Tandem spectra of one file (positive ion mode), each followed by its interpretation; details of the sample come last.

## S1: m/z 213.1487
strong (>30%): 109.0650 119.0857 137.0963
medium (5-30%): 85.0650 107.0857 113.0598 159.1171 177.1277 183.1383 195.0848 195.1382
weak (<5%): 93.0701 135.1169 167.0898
Composition C12H21O3+; not identified further. (p = 1.00). Retention 4.9 min.
Assigned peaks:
- 195.1382 = C12H19O2+ loss of H2O
- 183.1383 = C11H19O2+ loss of CH2O
- 177.1277 = C12H17O+ loss of 2 H2O
- 159.1171 = C12H15+ loss of 3 H2O
- 135.1169 = C10H15+ loss of C2H6O3
- 119.0857 = C9H11+ loss of C3H10O3
- 113.0598 = C6H9O2+ loss of C6H12O
- 109.0650 = C7H9O+ loss of C5H12O2
- 107.0857 = C8H11+ loss of C4H10O3
- 93.0701 = C7H9+ loss of C5H12O3
- 85.0650 = C5H9O+ loss of C7H12O2

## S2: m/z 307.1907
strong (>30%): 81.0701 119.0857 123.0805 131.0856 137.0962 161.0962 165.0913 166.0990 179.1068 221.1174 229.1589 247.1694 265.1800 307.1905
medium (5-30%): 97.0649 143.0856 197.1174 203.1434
Composition C18H27O4+; not identified further. (p = 0.98). Retention 4.9 min.
Assigned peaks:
- 307.1905 = precursor
- 265.1800 = C16H25O3+ loss of C2H2O
- 247.1694 = C16H23O2+ loss of C2H4O2
- 229.1589 = C16H21O+ loss of C2H6O3
- 221.1174 = C13H17O3+ loss of C5H10O
- 203.1434 = C14H19O+ loss of C4H8O3
- 197.1174 = C11H17O3+ loss of C7H10O
- 179.1068 = C11H15O2+ loss of C7H12O2
- 166.0990 = C10H14O2+•
- 165.0913 = C10H13O2+ loss of C8H14O2
- 161.0962 = C11H13O+ loss of C7H14O3
- 143.0856 = C11H11+ loss of C7H16O4
- 131.0856 = C10H11+ loss of C8H16O4
- 123.0805 = C8H11O+ loss of C10H16O3
- 119.0857 = C9H11+ loss of C9H16O4
- 97.0649 = C6H9O+
- 81.0701 = C6H9+

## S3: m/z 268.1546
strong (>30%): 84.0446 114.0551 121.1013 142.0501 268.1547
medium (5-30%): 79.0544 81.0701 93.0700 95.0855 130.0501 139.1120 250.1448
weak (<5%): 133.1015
Composition C14H22NO4+; not identified further. Likely class: Carboxylic acids and derivatives. (p = 1.00). Retention 4.9 min.
Assigned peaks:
- 268.1547 = precursor
- 250.1448 = C14H20NO3+ loss of H2O
- 142.0501 = C6H8NO3+ loss of C8H14O
- 139.1120 = C9H15O+ loss of C5H7NO3
- 133.1015 = C10H13+ loss of C4H9NO4
- 130.0501 = C5H8NO3+ loss of C9H14O
- 114.0551 = C5H8NO2+ loss of C9H14O2
- 95.0855 = C7H11+ loss of C7H11NO4
- 93.0700 = C7H9+ loss of C7H13NO4
- 84.0446 = C4H6NO+ loss of C10H16O3
- 81.0701 = C6H9+ loss of C8H13NO4
- 79.0544 = C6H7+ loss of C8H15NO4

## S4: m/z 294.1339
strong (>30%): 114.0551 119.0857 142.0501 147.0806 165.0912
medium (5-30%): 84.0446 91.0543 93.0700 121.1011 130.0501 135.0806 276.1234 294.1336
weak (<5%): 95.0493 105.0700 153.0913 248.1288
Composition C15H20NO5+; not identified further. Likely class: Carboxylic acids and derivatives. (p = 1.00). Retention 5.0 min.
Assigned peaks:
- 294.1336 = precursor
- 276.1234 = C15H18NO4+ loss of H2O
- 248.1288 = C14H18NO3+ loss of CH2O2
- 165.0912 = C10H13O2+ loss of C5H7NO3
- 153.0913 = C9H13O2+ loss of C6H7NO3
- 147.0806 = C10H11O+ loss of C5H9NO4
- 142.0501 = C6H8NO3+ loss of C9H12O2
- 135.0806 = C9H11O+ loss of C6H9NO4
- 130.0501 = C5H8NO3+ loss of C10H12O2
- 119.0857 = C9H11+ loss of C6H9NO5
- 114.0551 = C5H8NO2+ loss of C10H12O3
- 105.0700 = C8H9+ loss of C7H11NO5
- 95.0493 = C6H7O+ loss of C9H13NO4
- 93.0700 = C7H9+
- 91.0543 = C7H7+
- 84.0446 = C4H6NO+

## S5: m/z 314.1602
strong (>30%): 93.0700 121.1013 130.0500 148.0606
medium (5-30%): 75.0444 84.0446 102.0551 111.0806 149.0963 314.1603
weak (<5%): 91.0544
Level 2: C15H23NO6 | [M+H]+ | CC(=CCNC(CCC(=O)O)C(=O)O)CCC=C(C)C(=O)O. Retention 5.0 min.
Assigned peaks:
- 314.1603 = precursor
- 149.0963 = C10H13O+ loss of C5H11NO5
- 148.0606 = C5H10NO4+ from *NC(CCC(=O)O)C(=O)O
- 130.0500 = C5H8NO3+ loss of C10H16O3
- 111.0806 = C7H11O+
- 102.0551 = C4H8NO2+
- 93.0700 = C7H9+
- 91.0544 = C7H7+
- 84.0446 = C4H6NO+
- 75.0444 = C3H7O2+

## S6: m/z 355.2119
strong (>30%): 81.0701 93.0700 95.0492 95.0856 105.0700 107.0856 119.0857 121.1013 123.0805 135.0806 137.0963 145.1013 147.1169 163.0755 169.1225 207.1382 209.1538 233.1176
Composition C19H31O6+; not identified further. (p = 1.00). Retention 5.0 min.
Assigned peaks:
- 209.1538 = C13H21O2+ loss of C6H10O4
- 207.1382 = C13H19O2+ loss of C6H12O4
- 169.1225 = C10H17O2+ loss of C9H14O4
- 163.0755 = C10H11O2+ loss of C9H20O4
- 147.1169 = C11H15+
- 145.1013 = C11H13+
- 135.0806 = C9H11O+
- 123.0805 = C8H11O+
- 119.0857 = C9H11+
- 107.0856 = C8H11+
- 105.0700 = C8H9+
- 95.0856 = C7H11+
- 95.0492 = C6H7O+
- 93.0700 = C7H9+
- 81.0701 = C6H9+

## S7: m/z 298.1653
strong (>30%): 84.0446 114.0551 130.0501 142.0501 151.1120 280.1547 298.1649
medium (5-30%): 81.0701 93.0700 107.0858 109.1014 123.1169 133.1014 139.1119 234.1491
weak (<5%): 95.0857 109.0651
Composition C15H24NO5+; not identified further. (p = 1.00). Retention 5.0 min.
Assigned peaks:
- 298.1649 = precursor
- 280.1547 = C15H22NO4+ loss of H2O
- 234.1491 = C14H20NO2+ loss of CH2O2 + H2O
- 151.1120 = C10H15O+ loss of C5H9NO4
- 142.0501 = C6H8NO3+ loss of C9H16O2
- 139.1119 = C9H15O+ loss of C6H9NO4
- 133.1014 = C10H13+ loss of C5H11NO5
- 130.0501 = C5H8NO3+ loss of C10H16O2
- 123.1169 = C9H15+ loss of C6H9NO5
- 114.0551 = C5H8NO2+ loss of C10H16O3
- 109.1014 = C8H13+ loss of C7H11NO5
- 109.0651 = C7H9O+ loss of C8H15NO4
- 107.0858 = C8H11+ loss of C7H13NO5
- 95.0857 = C7H11+
- 93.0700 = C7H9+
- 84.0446 = C4H6NO+
- 81.0701 = C6H9+

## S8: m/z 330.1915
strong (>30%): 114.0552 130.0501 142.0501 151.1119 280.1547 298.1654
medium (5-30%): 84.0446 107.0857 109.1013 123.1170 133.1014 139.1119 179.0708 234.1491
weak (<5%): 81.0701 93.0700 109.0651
Likely formula C16H27NO6 ([M+H]+, ion C16H28NO6+). (p = 0.93). Retention 5.0 min.
Assigned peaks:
- 298.1654 = C15H24NO5+ loss of CH4O
- 280.1547 = C15H22NO4+ loss of CH6O2
- 234.1491 = C14H20NO2+ loss of C2H8O4
- 179.0708 = C10H11O3+ loss of C6H17NO3
- 151.1119 = C10H15O+ loss of C6H13NO5
- 142.0501 = C6H8NO3+ loss of C10H20O3
- 139.1119 = C9H15O+ loss of C7H13NO5
- 133.1014 = C10H13+ loss of C6H15NO6
- 130.0501 = C5H8NO3+
- 123.1170 = C9H15+
- 114.0552 = C5H8NO2+
- 109.1013 = C8H13+
- 109.0651 = C7H9O+
- 107.0857 = C8H11+
- 93.0700 = C7H9+
- 84.0446 = C4H6NO+
- 81.0701 = C6H9+

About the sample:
MS platform: Q Exactive
Run details: run type: standard; method: Q Exactive; material: 7'-COOH-L-NGG
Title: 220420 PcuspJA EnvMetabOrbi
